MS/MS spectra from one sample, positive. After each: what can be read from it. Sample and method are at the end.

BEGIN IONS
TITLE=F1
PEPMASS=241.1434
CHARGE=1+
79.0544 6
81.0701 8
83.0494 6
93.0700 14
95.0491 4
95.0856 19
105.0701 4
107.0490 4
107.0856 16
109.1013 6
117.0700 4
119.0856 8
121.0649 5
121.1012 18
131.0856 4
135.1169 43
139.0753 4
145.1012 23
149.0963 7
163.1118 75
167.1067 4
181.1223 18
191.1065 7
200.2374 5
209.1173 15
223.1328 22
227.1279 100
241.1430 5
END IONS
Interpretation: Composition C13H21O4+; not identified further. tR 8.5 min.
Fragment ions: 79.0544 C6H7+ (C7H14O4 lost) | 81.0701 C6H9+ (C7H12O4 lost) | 83.0494 C5H7O+ (C8H14O3 lost) | 93.0700 C7H9+ (C6H12O4 lost) | 95.0856 C7H11+ (C6H10O4 lost) | 105.0701 C8H9+ (C5H12O4 lost) | 107.0856 C8H11+ (C5H10O4 lost) | 109.1013 C8H13+ (C5H8O4 lost) | 117.0700 C9H9+ (C4H12O4 lost) | 119.0856 C9H11+ (C4H10O4 lost) | 121.0649 C8H9O+ (C5H12O3 lost) | 121.1012 C9H13+ (C4H8O4 lost) | 135.1169 C10H15+ (C3H6O4 lost) | 139.0753 C8H11O2+ (C5H10O2 lost) | 145.1012 C11H13+ (C2H8O4 lost) | 149.0963 C10H13O+ (C3H8O3 lost) | 163.1118 C11H15O+ (C2H6O3 lost) | 181.1223 C11H17O2+ (C2H4O2 lost) | 191.1065 C12H15O2+ (CH6O2 lost) | 209.1173 C12H17O3+ (CH4O lost) | 223.1328 C13H19O3+ (H2O lost) | 227.1279 C12H19O4+ (CH2 lost) | 241.1430 precursor

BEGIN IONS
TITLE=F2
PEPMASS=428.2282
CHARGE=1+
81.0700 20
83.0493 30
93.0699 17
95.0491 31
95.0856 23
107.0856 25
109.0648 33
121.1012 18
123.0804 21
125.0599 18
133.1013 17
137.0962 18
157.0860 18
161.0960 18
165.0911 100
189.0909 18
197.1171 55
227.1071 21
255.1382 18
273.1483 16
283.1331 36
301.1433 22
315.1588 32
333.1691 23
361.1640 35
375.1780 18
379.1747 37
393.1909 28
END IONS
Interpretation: C21H34NO8+; most likely C21H30O8 as [M+NH4]+. No structure assigned. tR 8.3 min.
Fragment ions: 81.0700 C6H9+ | 83.0493 C5H7O+ | 93.0699 C7H9+ | 95.0491 C6H7O+ | 95.0856 C7H11+ | 107.0856 C8H11+ | 109.0648 C7H9O+ | 121.1012 C9H13+ | 123.0804 C8H11O+ | 125.0599 C7H9O2+ | 133.1013 C10H13+ | 137.0962 C9H13O+ | 157.0860 C8H13O3+ | 161.0960 C11H13O+ | 165.0911 C10H13O2+ | 189.0909 C12H13O2+ | 197.1171 C11H17O3+ | 227.1071 C15H15O2+ | 283.1331 C18H19O3+ (C3H15NO5 lost) | 301.1433 C18H21O4+ (C3H13NO4 lost) | 315.1588 C19H23O4+ (C2H11NO4 lost) | 333.1691 C19H25O5+ (C2H9NO3 lost) | 361.1640 C20H25O6+ (CH9NO2 lost) | 379.1747 C20H27O7+ (CH7NO lost) | 393.1909 C21H29O7+ (H2O + NH3 lost)

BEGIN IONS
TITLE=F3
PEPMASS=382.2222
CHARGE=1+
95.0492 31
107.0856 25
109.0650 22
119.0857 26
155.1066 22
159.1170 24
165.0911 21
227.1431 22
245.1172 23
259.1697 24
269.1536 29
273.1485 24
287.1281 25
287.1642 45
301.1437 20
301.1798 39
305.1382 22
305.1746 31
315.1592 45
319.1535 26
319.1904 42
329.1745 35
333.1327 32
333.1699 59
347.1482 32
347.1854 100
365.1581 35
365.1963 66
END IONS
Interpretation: C20H32NO6+; most likely C20H28O6 as [M+NH4]+. No structure assigned. tR 8.2 min.
Fragment ions: 95.0492 C6H7O+ | 107.0856 C8H11+ | 109.0650 C7H9O+ | 119.0857 C9H11+ | 155.1066 C9H15O2+ | 159.1170 C12H15+ | 165.0911 C10H13O2+ | 259.1697 C17H23O2+ (C3H9NO4 lost) | 269.1536 C18H21O2+ (C2H11NO4 lost) | 273.1485 C17H21O3+ (C3H11NO3 lost) | 287.1281 C17H19O4+ (C3H13NO2 lost) | 287.1642 C18H23O3+ (C2H9NO3 lost) | 301.1437 C18H21O4+ (C2H11NO2 lost) | 301.1798 C19H25O3+ (CH7NO3 lost) | 305.1382 C17H21O5+ (C3H11NO lost) | 305.1746 C18H25O4+ (C2H7NO2 lost) | 315.1592 C19H23O4+ (CH9NO2 lost) | 319.1535 C18H23O5+ (C2H9NO lost) | 319.1904 C19H27O4+ (CH5NO2 lost) | 329.1745 C20H25O4+ (2 H2O + NH3 lost) | 333.1699 C19H25O5+ (CH7NO lost) | 347.1854 C20H27O5+ (H2O + NH3 lost) | 365.1963 C20H29O6+ (NH3 lost)

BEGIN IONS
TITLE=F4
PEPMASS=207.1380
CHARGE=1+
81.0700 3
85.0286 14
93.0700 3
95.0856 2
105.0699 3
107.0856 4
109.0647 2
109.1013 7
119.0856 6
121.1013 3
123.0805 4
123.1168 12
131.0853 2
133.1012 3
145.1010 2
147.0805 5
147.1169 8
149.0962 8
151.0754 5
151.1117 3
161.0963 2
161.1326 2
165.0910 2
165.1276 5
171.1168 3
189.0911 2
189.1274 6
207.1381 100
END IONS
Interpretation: Composition C13H19O2+; not identified further. tR 8.3 min.
Fragment ions: 81.0700 C6H9+ (C7H10O2 lost) | 85.0286 C4H5O2+ (C9H14 lost) | 93.0700 C7H9+ (C6H10O2 lost) | 95.0856 C7H11+ (C6H8O2 lost) | 105.0699 C8H9+ (C5H10O2 lost) | 107.0856 C8H11+ (C5H8O2 lost) | 109.0647 C7H9O+ (C6H10O lost) | 109.1013 C8H13+ (C5H6O2 lost) | 119.0856 C9H11+ (C4H8O2 lost) | 121.1013 C9H13+ (C4H6O2 lost) | 123.0805 C8H11O+ (C5H8O lost) | 123.1168 C9H15+ (C4H4O2 lost) | 131.0853 C10H11+ (C3H8O2 lost) | 133.1012 C10H13+ (C3H6O2 lost) | 145.1010 C11H13+ (C2H6O2 lost) | 147.0805 C10H11O+ (C3H8O lost) | 147.1169 C11H15+ (C2H4O2 lost) | 149.0962 C10H13O+ (C3H6O lost) | 151.0754 C9H11O2+ (C4H8 lost) | 151.1117 C10H15O+ (C3H4O lost) | 161.0963 C11H13O+ (C2H6O lost) | 161.1326 C12H17+ (CH2O2 lost) | 165.0910 C10H13O2+ (C3H6 lost) | 165.1276 C11H17O+ (C2H2O lost) | 171.1168 C13H15+ (2 H2O lost) | 189.1274 C13H17O+ (H2O lost) | 207.1381 precursor

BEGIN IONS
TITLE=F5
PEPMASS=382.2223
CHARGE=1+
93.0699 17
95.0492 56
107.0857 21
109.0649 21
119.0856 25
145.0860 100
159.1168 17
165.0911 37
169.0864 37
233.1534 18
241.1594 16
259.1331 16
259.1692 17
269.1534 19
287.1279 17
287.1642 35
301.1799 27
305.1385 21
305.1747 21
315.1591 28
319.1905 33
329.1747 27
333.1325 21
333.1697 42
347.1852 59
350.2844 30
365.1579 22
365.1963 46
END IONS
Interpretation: C20H32NO6+; most likely C20H28O6 as [M+NH4]+. No structure assigned. tR 8.5 min.
Fragment ions: 93.0699 C7H9+ | 95.0492 C6H7O+ | 107.0857 C8H11+ | 109.0649 C7H9O+ | 119.0856 C9H11+ | 145.0860 C7H13O3+ | 159.1168 C12H15+ | 165.0911 C10H13O2+ | 169.0864 C9H13O3+ | 233.1534 C15H21O2+ (C5H11NO4 lost) | 241.1594 C17H21O+ (C3H11NO5 lost) | 259.1692 C17H23O2+ (C3H9NO4 lost) | 269.1534 C18H21O2+ (C2H11NO4 lost) | 287.1279 C17H19O4+ (C3H13NO2 lost) | 287.1642 C18H23O3+ (C2H9NO3 lost) | 301.1799 C19H25O3+ (CH7NO3 lost) | 305.1385 C17H21O5+ (C3H11NO lost) | 305.1747 C18H25O4+ (C2H7NO2 lost) | 315.1591 C19H23O4+ (CH9NO2 lost) | 319.1905 C19H27O4+ (CH5NO2 lost) | 329.1747 C20H25O4+ (2 H2O + NH3 lost) | 333.1697 C19H25O5+ (CH7NO lost) | 347.1852 C20H27O5+ (H2O + NH3 lost) | 365.1963 C20H29O6+ (NH3 lost)

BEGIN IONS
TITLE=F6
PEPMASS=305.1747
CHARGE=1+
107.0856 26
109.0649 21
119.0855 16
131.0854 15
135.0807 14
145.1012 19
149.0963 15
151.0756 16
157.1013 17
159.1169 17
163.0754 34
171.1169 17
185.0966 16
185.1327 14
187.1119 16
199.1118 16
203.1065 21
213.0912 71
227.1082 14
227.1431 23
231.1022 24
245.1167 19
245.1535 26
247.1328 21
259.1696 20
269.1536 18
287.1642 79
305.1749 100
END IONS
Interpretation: Composition C18H25O4+; not identified further. tR 8.3 min.
Fragment ions: 107.0856 C8H11+ (C10H14O4 lost) | 109.0649 C7H9O+ (C11H16O3 lost) | 119.0855 C9H11+ (C9H14O4 lost) | 131.0854 C10H11+ (C8H14O4 lost) | 135.0807 C9H11O+ (C9H14O3 lost) | 145.1012 C11H13+ (C7H12O4 lost) | 149.0963 C10H13O+ (C8H12O3 lost) | 151.0756 C9H11O2+ (C9H14O2 lost) | 157.1013 C12H13+ (C6H12O4 lost) | 159.1169 C12H15+ (C6H10O4 lost) | 163.0754 C10H11O2+ (C8H14O2 lost) | 171.1169 C13H15+ (C5H10O4 lost) | 185.0966 C13H13O+ (C5H12O3 lost) | 185.1327 C14H17+ (C4H8O4 lost) | 187.1119 C13H15O+ (C5H10O3 lost) | 199.1118 C14H15O+ (C4H10O3 lost) | 203.1065 C13H15O2+ (C5H10O2 lost) | 227.1431 C16H19O+ (C2H6O3 lost) | 231.1022 C14H15O3+ (C4H10O lost) | 245.1167 C15H17O3+ (C3H8O lost) | 245.1535 C16H21O2+ (C2H4O2 lost) | 247.1328 C15H19O3+ (C3H6O lost) | 259.1696 C17H23O2+ (CH2O2 lost) | 269.1536 C18H21O2+ (2 H2O lost) | 287.1642 C18H23O3+ (H2O lost) | 305.1749 precursor

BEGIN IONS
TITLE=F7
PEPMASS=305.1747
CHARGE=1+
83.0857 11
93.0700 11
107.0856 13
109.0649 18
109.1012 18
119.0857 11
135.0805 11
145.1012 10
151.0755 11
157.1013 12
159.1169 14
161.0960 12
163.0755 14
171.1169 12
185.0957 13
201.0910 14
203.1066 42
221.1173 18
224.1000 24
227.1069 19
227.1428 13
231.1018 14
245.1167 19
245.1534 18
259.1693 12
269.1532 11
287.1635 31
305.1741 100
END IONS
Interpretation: Composition C18H25O4+; not identified further. tR 8.1 min.
Fragment ions: 83.0857 C6H11+ | 93.0700 C7H9+ | 107.0856 C8H11+ (C10H14O4 lost) | 109.0649 C7H9O+ (C11H16O3 lost) | 109.1012 C8H13+ (C10H12O4 lost) | 119.0857 C9H11+ (C9H14O4 lost) | 135.0805 C9H11O+ (C9H14O3 lost) | 145.1012 C11H13+ (C7H12O4 lost) | 151.0755 C9H11O2+ (C9H14O2 lost) | 157.1013 C12H13+ (C6H12O4 lost) | 159.1169 C12H15+ (C6H10O4 lost) | 161.0960 C11H13O+ (C7H12O3 lost) | 163.0755 C10H11O2+ (C8H14O2 lost) | 171.1169 C13H15+ (C5H10O4 lost) | 185.0957 C13H13O+ (C5H12O3 lost) | 201.0910 C13H13O2+ (C5H12O2 lost) | 203.1066 C13H15O2+ (C5H10O2 lost) | 221.1173 C13H17O3+ (C5H8O lost) | 227.1069 C15H15O2+ (C3H10O2 lost) | 227.1428 C16H19O+ (C2H6O3 lost) | 231.1018 C14H15O3+ (C4H10O lost) | 245.1167 C15H17O3+ (C3H8O lost) | 245.1534 C16H21O2+ (C2H4O2 lost) | 259.1693 C17H23O2+ (CH2O2 lost) | 269.1532 C18H21O2+ (2 H2O lost) | 287.1635 C18H23O3+ (H2O lost) | 305.1741 precursor

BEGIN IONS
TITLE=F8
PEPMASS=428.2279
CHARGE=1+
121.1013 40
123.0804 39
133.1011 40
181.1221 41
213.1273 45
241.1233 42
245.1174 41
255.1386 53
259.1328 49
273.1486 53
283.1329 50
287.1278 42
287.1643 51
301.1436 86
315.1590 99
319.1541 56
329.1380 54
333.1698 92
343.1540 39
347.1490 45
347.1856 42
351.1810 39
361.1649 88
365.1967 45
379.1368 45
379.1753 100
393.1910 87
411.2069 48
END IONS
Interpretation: C21H34NO8+; most likely C21H30O8 as [M+NH4]+. No structure assigned. tR 8.2 min.
Fragment ions: 121.1013 C9H13+ | 123.0804 C8H11O+ | 133.1011 C10H13+ | 181.1221 C11H17O2+ | 213.1273 C15H17O+ | 283.1329 C18H19O3+ (C3H15NO5 lost) | 287.1643 C18H23O3+ (C3H11NO5 lost) | 301.1436 C18H21O4+ (C3H13NO4 lost) | 315.1590 C19H23O4+ (C2H11NO4 lost) | 319.1541 C18H23O5+ (C3H11NO3 lost) | 329.1380 C19H21O5+ (C2H13NO3 lost) | 333.1698 C19H25O5+ (C2H9NO3 lost) | 343.1540 C20H23O5+ (CH11NO3 lost) | 347.1490 C19H23O6+ (C2H11NO2 lost) | 347.1856 C20H27O5+ (CH7NO3 lost) | 351.1810 C19H27O6+ (C2H7NO2 lost) | 361.1649 C20H25O6+ (CH9NO2 lost) | 365.1967 C20H29O6+ (CH5NO2 lost) | 379.1753 C20H27O7+ (CH7NO lost) | 393.1910 C21H29O7+ (H2O + NH3 lost)

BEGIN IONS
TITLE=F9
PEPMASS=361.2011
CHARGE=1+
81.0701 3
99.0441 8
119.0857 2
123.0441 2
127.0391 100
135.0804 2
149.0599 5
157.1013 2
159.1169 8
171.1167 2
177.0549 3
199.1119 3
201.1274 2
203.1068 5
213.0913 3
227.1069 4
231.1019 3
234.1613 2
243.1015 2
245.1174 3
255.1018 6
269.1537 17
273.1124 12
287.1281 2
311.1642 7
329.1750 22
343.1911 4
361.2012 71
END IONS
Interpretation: Composition C21H29O5+; not identified further. tR 8.4 min.
Fragment ions: 99.0441 C5H7O2+ | 127.0391 C6H7O3+ | 149.0599 C9H9O2+ | 159.1169 C12H15+ | 203.1068 C13H15O2+ (C8H14O3 lost) | 227.1069 C15H15O2+ (C6H14O3 lost) | 269.1537 C18H21O2+ (C3H8O3 lost) | 273.1124 C16H17O4+ (C5H12O lost) | 311.1642 C20H23O3+ (CH6O2 lost) | 329.1750 C20H25O4+ (CH4O lost) | 343.1911 C21H27O4+ (H2O lost) | 361.2012 precursor

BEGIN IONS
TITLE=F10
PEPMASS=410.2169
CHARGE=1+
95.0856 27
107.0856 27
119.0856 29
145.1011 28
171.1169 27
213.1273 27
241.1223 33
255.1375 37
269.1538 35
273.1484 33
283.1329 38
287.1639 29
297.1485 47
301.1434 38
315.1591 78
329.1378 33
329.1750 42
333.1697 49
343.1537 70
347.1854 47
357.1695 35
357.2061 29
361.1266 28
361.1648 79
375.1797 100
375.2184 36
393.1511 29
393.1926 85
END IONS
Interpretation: C21H32NO7+; most likely C21H28O7 as [M+NH4]+. No structure assigned. tR 8.1 min.
Fragment ions: 95.0856 C7H11+ | 107.0856 C8H11+ | 119.0856 C9H11+ | 145.1011 C11H13+ | 171.1169 C13H15+ | 213.1273 C15H17O+ (C6H15NO6 lost) | 269.1538 C18H21O2+ (C3H11NO5 lost) | 273.1484 C17H21O3+ (C4H11NO4 lost) | 283.1329 C18H19O3+ (C3H13NO4 lost) | 287.1639 C18H23O3+ (C3H9NO4 lost) | 297.1485 C19H21O3+ (C2H11NO4 lost) | 301.1434 C18H21O4+ (C3H11NO3 lost) | 315.1591 C19H23O4+ (C2H9NO3 lost) | 329.1378 C19H21O5+ (C2H11NO2 lost) | 329.1750 C20H25O4+ (CH7NO3 lost) | 333.1697 C19H25O5+ (C2H7NO2 lost) | 343.1537 C20H23O5+ (CH9NO2 lost) | 347.1854 C20H27O5+ (CH5NO2 lost) | 357.1695 C21H25O5+ (2 H2O + NH3 lost) | 361.1648 C20H25O6+ (CH7NO lost) | 375.1797 C21H27O6+ (H2O + NH3 lost)

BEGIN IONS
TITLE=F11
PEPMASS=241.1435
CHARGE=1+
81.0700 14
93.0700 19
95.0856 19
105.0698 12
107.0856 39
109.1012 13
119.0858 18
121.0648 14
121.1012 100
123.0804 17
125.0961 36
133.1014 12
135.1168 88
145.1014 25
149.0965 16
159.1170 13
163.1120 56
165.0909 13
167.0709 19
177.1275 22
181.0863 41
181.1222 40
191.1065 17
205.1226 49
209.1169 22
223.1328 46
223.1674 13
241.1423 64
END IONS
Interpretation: Composition C13H21O4+; not identified further. tR 8.3 min.
Fragment ions: 81.0700 C6H9+ (C7H12O4 lost) | 93.0700 C7H9+ (C6H12O4 lost) | 95.0856 C7H11+ (C6H10O4 lost) | 105.0698 C8H9+ (C5H12O4 lost) | 107.0856 C8H11+ (C5H10O4 lost) | 109.1012 C8H13+ (C5H8O4 lost) | 119.0858 C9H11+ (C4H10O4 lost) | 121.0648 C8H9O+ (C5H12O3 lost) | 121.1012 C9H13+ (C4H8O4 lost) | 123.0804 C8H11O+ (C5H10O3 lost) | 125.0961 C8H13O+ (C5H8O3 lost) | 133.1014 C10H13+ (C3H8O4 lost) | 135.1168 C10H15+ (C3H6O4 lost) | 145.1014 C11H13+ (C2H8O4 lost) | 149.0965 C10H13O+ (C3H8O3 lost) | 159.1170 C12H15+ (CH6O4 lost) | 163.1120 C11H15O+ (C2H6O3 lost) | 165.0909 C10H13O2+ (C3H8O2 lost) | 167.0709 C9H11O3+ (C4H10O lost) | 177.1275 C12H17O+ (CH2O2 + H2O lost) | 181.0863 C10H13O3+ (C3H8O lost) | 181.1222 C11H17O2+ (C2H4O2 lost) | 191.1065 C12H15O2+ (CH6O2 lost) | 205.1226 C13H17O2+ (2 H2O lost) | 209.1169 C12H17O3+ (CH4O lost) | 223.1328 C13H19O3+ (H2O lost) | 241.1423 precursor

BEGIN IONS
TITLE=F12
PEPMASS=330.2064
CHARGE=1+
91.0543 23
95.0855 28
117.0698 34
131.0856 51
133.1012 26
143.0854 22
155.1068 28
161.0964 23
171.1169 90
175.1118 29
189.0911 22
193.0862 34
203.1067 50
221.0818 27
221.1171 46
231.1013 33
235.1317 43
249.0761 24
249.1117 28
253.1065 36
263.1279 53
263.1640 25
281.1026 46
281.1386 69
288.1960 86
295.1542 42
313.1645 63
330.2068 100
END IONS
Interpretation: Composition C20H28NO3+; not identified further. tR 8.1 min.
Fragment ions: 91.0543 C7H7+ | 95.0855 C7H11+ | 117.0698 C9H9+ | 131.0856 C10H11+ (C10H17NO3 lost) | 133.1012 C10H13+ (C10H15NO3 lost) | 143.0854 C11H11+ (C9H17NO3 lost) | 155.1068 C9H15O2+ (C11H13NO lost) | 161.0964 C11H13O+ (C9H15NO2 lost) | 171.1169 C13H15+ (C7H13NO3 lost) | 175.1118 C12H15O+ (C8H13NO2 lost) | 189.0911 C12H13O2+ (C8H15NO lost) | 193.0862 C11H13O3+ (C9H15N lost) | 203.1067 C13H15O2+ (C7H13NO lost) | 221.1171 C13H17O3+ (C7H11N lost) | 231.1013 C14H15O3+ (C6H13N lost) | 263.1640 C16H23O3+ (C4H5N lost) | 288.1960 C18H26NO2+ (C2H2O lost) | 330.2068 precursor

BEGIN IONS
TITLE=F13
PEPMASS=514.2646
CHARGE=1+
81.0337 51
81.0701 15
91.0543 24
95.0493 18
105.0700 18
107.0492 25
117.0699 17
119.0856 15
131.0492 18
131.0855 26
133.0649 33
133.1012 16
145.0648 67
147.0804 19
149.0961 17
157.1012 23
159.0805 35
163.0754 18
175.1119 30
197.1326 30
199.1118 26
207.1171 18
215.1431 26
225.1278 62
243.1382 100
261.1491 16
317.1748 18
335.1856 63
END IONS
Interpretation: C25H40NO10+; most likely C25H36O10 as [M+NH4]+. No structure assigned. tR 8.4 min.
Fragment ions: 81.0337 C5H5O+ | 81.0701 C6H9+ | 91.0543 C7H7+ | 95.0493 C6H7O+ | 105.0700 C8H9+ | 107.0492 C7H7O+ | 117.0699 C9H9+ | 119.0856 C9H11+ | 131.0492 C9H7O+ | 131.0855 C10H11+ | 133.0649 C9H9O+ | 133.1012 C10H13+ | 145.0648 C10H9O+ | 147.0804 C10H11O+ | 149.0961 C10H13O+ | 157.1012 C12H13+ | 159.0805 C11H11O+ | 163.0754 C10H11O2+ | 175.1119 C12H15O+ | 197.1326 C15H17+ | 199.1118 C14H15O+ | 207.1171 C16H15+ | 215.1431 C15H19O+ | 225.1278 C16H17O+ | 243.1382 C16H19O2+ | 261.1491 C16H21O3+ | 317.1748 C19H25O4+ (C6H15NO6 lost) | 335.1856 C19H27O5+ (C6H13NO5 lost)

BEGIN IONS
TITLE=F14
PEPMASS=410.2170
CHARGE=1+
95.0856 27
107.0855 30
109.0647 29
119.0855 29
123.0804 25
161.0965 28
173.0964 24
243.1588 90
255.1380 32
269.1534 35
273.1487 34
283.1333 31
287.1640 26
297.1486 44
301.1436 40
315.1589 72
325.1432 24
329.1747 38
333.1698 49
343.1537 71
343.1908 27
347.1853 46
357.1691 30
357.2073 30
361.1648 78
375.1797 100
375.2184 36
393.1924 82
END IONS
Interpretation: C21H32NO7+; most likely C21H28O7 as [M+NH4]+. No structure assigned. tR 8.3 min.
Fragment ions: 95.0856 C7H11+ | 107.0855 C8H11+ | 109.0647 C7H9O+ | 119.0855 C9H11+ | 123.0804 C8H11O+ | 161.0965 C11H13O+ | 173.0964 C12H13O+ | 243.1588 C13H23O4+ (C8H9NO3 lost) | 269.1534 C18H21O2+ (C3H11NO5 lost) | 273.1487 C17H21O3+ (C4H11NO4 lost) | 283.1333 C18H19O3+ (C3H13NO4 lost) | 287.1640 C18H23O3+ (C3H9NO4 lost) | 297.1486 C19H21O3+ (C2H11NO4 lost) | 301.1436 C18H21O4+ (C3H11NO3 lost) | 315.1589 C19H23O4+ (C2H9NO3 lost) | 325.1432 C20H21O4+ (CH11NO3 lost) | 329.1747 C20H25O4+ (CH7NO3 lost) | 333.1698 C19H25O5+ (C2H7NO2 lost) | 343.1537 C20H23O5+ (CH9NO2 lost) | 347.1853 C20H27O5+ (CH5NO2 lost) | 357.1691 C21H25O5+ (2 H2O + NH3 lost) | 361.1648 C20H25O6+ (CH7NO lost) | 375.1797 C21H27O6+ (H2O + NH3 lost)

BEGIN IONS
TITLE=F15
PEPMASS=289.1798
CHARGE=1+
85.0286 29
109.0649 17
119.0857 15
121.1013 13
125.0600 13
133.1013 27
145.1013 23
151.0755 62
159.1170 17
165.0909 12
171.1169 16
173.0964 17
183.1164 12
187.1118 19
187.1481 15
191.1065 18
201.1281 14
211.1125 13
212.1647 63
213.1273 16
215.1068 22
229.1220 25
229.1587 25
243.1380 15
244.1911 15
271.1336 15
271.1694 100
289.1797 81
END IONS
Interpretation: Composition C18H25O3+; not identified further. tR 8.2 min.
Fragment ions: 85.0286 C4H5O2+ | 109.0649 C7H9O+ (C11H16O2 lost) | 119.0857 C9H11+ (C9H14O3 lost) | 121.1013 C9H13+ (C9H12O3 lost) | 125.0600 C7H9O2+ (C11H16O lost) | 133.1013 C10H13+ (C8H12O3 lost) | 145.1013 C11H13+ (C7H12O3 lost) | 151.0755 C9H11O2+ (C9H14O lost) | 159.1170 C12H15+ (C6H10O3 lost) | 165.0909 C10H13O2+ (C8H12O lost) | 171.1169 C13H15+ (C5H10O3 lost) | 173.0964 C12H13O+ (C6H12O2 lost) | 183.1164 C14H15+ (C4H10O3 lost) | 187.1118 C13H15O+ (C5H10O2 lost) | 187.1481 C14H19+ (C4H6O3 lost) | 191.1065 C12H15O2+ (C6H10O lost) | 201.1281 C14H17O+ (C4H8O2 lost) | 211.1125 C15H15O+ (C3H10O2 lost) | 213.1273 C15H17O+ (C3H8O2 lost) | 215.1068 C14H15O2+ (C4H10O lost) | 229.1220 C15H17O2+ (C3H8O lost) | 229.1587 C16H21O+ (C2H4O2 lost) | 243.1380 C16H19O2+ (C2H6O lost) | 271.1694 C18H23O2+ (H2O lost) | 289.1797 precursor

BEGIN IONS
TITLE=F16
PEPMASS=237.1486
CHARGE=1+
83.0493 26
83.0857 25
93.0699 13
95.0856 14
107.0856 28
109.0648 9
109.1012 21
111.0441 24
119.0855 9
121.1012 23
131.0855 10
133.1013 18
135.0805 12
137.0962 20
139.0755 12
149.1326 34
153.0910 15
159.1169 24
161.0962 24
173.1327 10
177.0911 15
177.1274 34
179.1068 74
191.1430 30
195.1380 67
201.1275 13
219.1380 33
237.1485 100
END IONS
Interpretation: Composition C14H21O3+; not identified further. tR 8.2 min.
Fragment ions: 83.0493 C5H7O+ (C9H14O2 lost) | 83.0857 C6H11+ (C8H10O3 lost) | 93.0699 C7H9+ (C7H12O3 lost) | 95.0856 C7H11+ (C7H10O3 lost) | 107.0856 C8H11+ (C6H10O3 lost) | 109.0648 C7H9O+ (C7H12O2 lost) | 109.1012 C8H13+ (C6H8O3 lost) | 111.0441 C6H7O2+ (C8H14O lost) | 119.0855 C9H11+ (C5H10O3 lost) | 121.1012 C9H13+ (C5H8O3 lost) | 131.0855 C10H11+ (C4H10O3 lost) | 133.1013 C10H13+ (C4H8O3 lost) | 135.0805 C9H11O+ (C5H10O2 lost) | 137.0962 C9H13O+ (C5H8O2 lost) | 139.0755 C8H11O2+ (C6H10O lost) | 149.1326 C11H17+ (C3H4O3 lost) | 153.0910 C9H13O2+ (C5H8O lost) | 159.1169 C12H15+ (C2H6O3 lost) | 161.0962 C11H13O+ (C3H8O2 lost) | 173.1327 C13H17+ (CH2O2 + H2O lost) | 177.0911 C11H13O2+ (C3H8O lost) | 177.1274 C12H17O+ (C2H4O2 lost) | 179.1068 C11H15O2+ (C3H6O lost) | 191.1430 C13H19O+ (CH2O2 lost) | 195.1380 C12H19O2+ (C2H2O lost) | 201.1275 C14H17O+ (2 H2O lost) | 219.1380 C14H19O2+ (H2O lost) | 237.1485 precursor

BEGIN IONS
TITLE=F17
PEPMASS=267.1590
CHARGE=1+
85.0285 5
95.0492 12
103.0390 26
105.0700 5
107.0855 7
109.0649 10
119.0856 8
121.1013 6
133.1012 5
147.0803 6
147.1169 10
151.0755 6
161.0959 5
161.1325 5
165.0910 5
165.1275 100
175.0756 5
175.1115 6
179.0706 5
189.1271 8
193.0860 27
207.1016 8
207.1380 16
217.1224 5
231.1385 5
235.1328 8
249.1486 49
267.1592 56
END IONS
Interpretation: Composition C15H23O4+; not identified further. tR 8.4 min.
Fragment ions: 85.0285 C4H5O2+ (C11H18O2 lost) | 95.0492 C6H7O+ (C9H16O3 lost) | 103.0390 C4H7O3+ (C11H16O lost) | 105.0700 C8H9+ (C7H14O4 lost) | 107.0855 C8H11+ (C7H12O4 lost) | 109.0649 C7H9O+ (C8H14O3 lost) | 119.0856 C9H11+ (C6H12O4 lost) | 121.1013 C9H13+ (C6H10O4 lost) | 133.1012 C10H13+ (C5H10O4 lost) | 147.0803 C10H11O+ (C5H12O3 lost) | 147.1169 C11H15+ (C4H8O4 lost) | 151.0755 C9H11O2+ (C6H12O2 lost) | 161.0959 C11H13O+ (C4H10O3 lost) | 161.1325 C12H17+ (C3H6O4 lost) | 165.0910 C10H13O2+ (C5H10O2 lost) | 165.1275 C11H17O+ (C4H6O3 lost) | 175.1115 C12H15O+ (C3H8O3 lost) | 179.0706 C10H11O3+ (C5H12O lost) | 189.1271 C13H17O+ (C2H6O3 lost) | 193.0860 C11H13O3+ (C4H10O lost) | 207.1016 C12H15O3+ (C3H8O lost) | 207.1380 C13H19O2+ (C2H4O2 lost) | 217.1224 C14H17O2+ (CH6O2 lost) | 231.1385 C15H19O2+ (2 H2O lost) | 235.1328 C14H19O3+ (CH4O lost) | 249.1486 C15H21O3+ (H2O lost) | 267.1592 precursor

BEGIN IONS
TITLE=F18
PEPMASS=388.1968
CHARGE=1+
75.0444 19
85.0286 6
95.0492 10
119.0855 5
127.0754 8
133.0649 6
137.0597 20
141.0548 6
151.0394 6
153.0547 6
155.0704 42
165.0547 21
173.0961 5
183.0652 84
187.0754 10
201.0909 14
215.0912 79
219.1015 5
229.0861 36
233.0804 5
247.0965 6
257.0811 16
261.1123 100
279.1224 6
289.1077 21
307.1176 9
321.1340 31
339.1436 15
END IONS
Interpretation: C18H30NO8+; most likely C18H26O8 as [M+NH4]+. No structure assigned. tR 8.3 min.
Fragment ions: 75.0444 C3H7O2+ | 85.0286 C4H5O2+ | 95.0492 C6H7O+ | 119.0855 C9H11+ | 127.0754 C7H11O2+ | 133.0649 C9H9O+ | 137.0597 C8H9O2+ | 141.0548 C7H9O3+ | 151.0394 C8H7O3+ | 153.0547 C8H9O3+ | 155.0704 C8H11O3+ | 165.0547 C9H9O3+ | 173.0961 C12H13O+ | 183.0652 C9H11O4+ | 187.0754 C12H11O2+ | 201.0909 C13H13O2+ (C5H17NO6 lost) | 215.0912 C10H15O5+ (C8H15NO3 lost) | 257.0811 C15H13O4+ (C3H17NO4 lost) | 261.1123 C15H17O4+ (C3H13NO4 lost) | 279.1224 C15H19O5+ (C3H11NO3 lost) | 289.1077 C16H17O5+ (C2H13NO3 lost) | 307.1176 C16H19O6+ (C2H11NO2 lost) | 321.1340 C17H21O6+ (CH9NO2 lost) | 339.1436 C17H23O7+ (CH7NO lost)

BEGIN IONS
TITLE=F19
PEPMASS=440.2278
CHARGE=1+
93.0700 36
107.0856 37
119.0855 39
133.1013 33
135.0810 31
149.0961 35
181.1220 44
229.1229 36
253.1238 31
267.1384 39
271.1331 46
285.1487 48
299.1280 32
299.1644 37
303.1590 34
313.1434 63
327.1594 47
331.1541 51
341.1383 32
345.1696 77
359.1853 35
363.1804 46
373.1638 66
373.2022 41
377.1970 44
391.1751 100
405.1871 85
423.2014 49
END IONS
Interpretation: C22H34NO8+; most likely C22H30O8 as [M+NH4]+. No structure assigned. tR 8.5 min.
Fragment ions: 93.0700 C7H9+ | 107.0856 C8H11+ | 119.0855 C9H11+ | 133.1013 C10H13+ | 135.0810 C9H11O+ | 149.0961 C10H13O+ | 181.1220 C11H17O2+ | 229.1229 C15H17O2+ | 299.1644 C19H23O3+ (C3H11NO5 lost) | 303.1590 C18H23O4+ (C4H11NO4 lost) | 313.1434 C19H21O4+ (C3H13NO4 lost) | 327.1594 C20H23O4+ (C2H11NO4 lost) | 331.1541 C19H23O5+ (C3H11NO3 lost) | 341.1383 C20H21O5+ (C2H13NO3 lost) | 345.1696 C20H25O5+ (C2H9NO3 lost) | 359.1853 C21H27O5+ (CH7NO3 lost) | 363.1804 C20H27O6+ (C2H7NO2 lost) | 373.1638 C21H25O6+ (CH9NO2 lost) | 377.1970 C21H29O6+ (CH5NO2 lost) | 391.1751 C21H27O7+ (CH7NO lost) | 423.2014 C22H31O8+ (NH3 lost)

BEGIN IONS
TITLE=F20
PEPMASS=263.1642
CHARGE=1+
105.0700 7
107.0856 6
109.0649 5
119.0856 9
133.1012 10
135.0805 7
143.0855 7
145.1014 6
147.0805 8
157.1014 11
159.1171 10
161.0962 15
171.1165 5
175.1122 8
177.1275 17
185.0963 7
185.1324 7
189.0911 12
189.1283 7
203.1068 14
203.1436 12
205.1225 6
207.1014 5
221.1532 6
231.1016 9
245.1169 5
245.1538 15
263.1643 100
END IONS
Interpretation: Composition C16H23O3+; not identified further. tR 8.5 min.
Fragment ions: 105.0700 C8H9+ (C8H14O3 lost) | 107.0856 C8H11+ (C8H12O3 lost) | 109.0649 C7H9O+ (C9H14O2 lost) | 119.0856 C9H11+ (C7H12O3 lost) | 133.1012 C10H13+ (C6H10O3 lost) | 135.0805 C9H11O+ (C7H12O2 lost) | 143.0855 C11H11+ (C5H12O3 lost) | 145.1014 C11H13+ (C5H10O3 lost) | 147.0805 C10H11O+ (C6H12O2 lost) | 157.1014 C12H13+ (C4H10O3 lost) | 159.1171 C12H15+ (C4H8O3 lost) | 161.0962 C11H13O+ (C5H10O2 lost) | 171.1165 C13H15+ (C3H8O3 lost) | 175.1122 C12H15O+ (C4H8O2 lost) | 177.1275 C12H17O+ (C4H6O2 lost) | 185.0963 C13H13O+ (C3H10O2 lost) | 185.1324 C14H17+ (C2H6O3 lost) | 189.0911 C12H13O2+ (C4H10O lost) | 189.1283 C13H17O+ (C3H6O2 lost) | 203.1068 C13H15O2+ (C3H8O lost) | 203.1436 C14H19O+ (C2H4O2 lost) | 205.1225 C13H17O2+ (C3H6O lost) | 207.1014 C12H15O3+ (C4H8 lost) | 221.1532 C14H21O2+ (C2H2O lost) | 245.1538 C16H21O2+ (H2O lost) | 263.1643 precursor

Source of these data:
Source given for the study: Ocean Environmental Samples
MS platform: Q Exactive
Method: Q Exactive LC-MS
Project: 220420 PlumesBlooms EnvMetabOrbi
